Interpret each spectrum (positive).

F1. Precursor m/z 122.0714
- (122.071,100) <C6H8N3+ precursor>
- (82.052,39)
- (81.045,28) <C4H5N2+ loss of C2H3N>
- (79.018,25)
- (54.034,15) <C3H4N+ loss of C3H4N2>
- (105.070,12)
- (56.965,11)
- (88.023,11)
- (95.060,8) <C5H7N2+ loss of HCN>
- (95.049,8)
- (70.013,5)
- (104.071,5)
- (68.050,4) <C4H6N+ loss of C2H2N2>
- (56.050,3) <C3H6N+ loss of C3H2N2>
-> The ion is C6H8N3+. Estimated probability 1.00. It comes off at 1.0 min.

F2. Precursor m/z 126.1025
- (126.102,100) <C6H12N3+ precursor>
- (68.049,39) <C4H6N+ loss of C2H6N2>
- (59.061,35) <C2H7N2+ loss of C4H5N>
- (85.076,28) <C4H9N2+ loss of C2H3N>
- (109.076,27) <C6H9N2+ loss of NH3>
- (84.056,12) <C3H6N3+ loss of C3H6>
- (70.065,12) <C4H8N+ loss of C2H4N2>
- (58.065,10) <C3H8N+ loss of C3H4N2>
- (82.065,10) <C5H8N+ loss of CH4N2>
- (83.060,9) <C4H7N2+ loss of C2H5N>
- (86.084,8)
- (84.081,8) <C5H10N+ loss of CH2N2>
- (56.050,6) <C3H6N+ loss of C3H6N2>
- (81.045,5) <C4H5N2+ loss of C2H7N>
-> The ion is C6H12N3+. Estimated probability 1.00. It comes off at 1.0 min.

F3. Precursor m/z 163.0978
- (54.034,100) <C3H4N+ loss of C5H7N3>
- (122.071,81) <C6H8N3+ loss of C2H3N>
- (82.052,81)
- (81.045,76) <C4H5N2+ loss of C4H6N2>
- (163.098,50) <C8H11N4+ precursor>
- (123.079,46) <C6H9N3+•>
- (136.087,24) <C7H10N3+ loss of HCN>
- (95.060,8) <C5H7N2+ loss of C3H4N2>
- (140.082,5)
- (97.076,3)
-> The ion is C8H11N4+. Estimated probability 1.00. It comes off at 1.0 min.

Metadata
Organism or sample type: Mus musculus
Mass spectrometer: Q Exactive
Data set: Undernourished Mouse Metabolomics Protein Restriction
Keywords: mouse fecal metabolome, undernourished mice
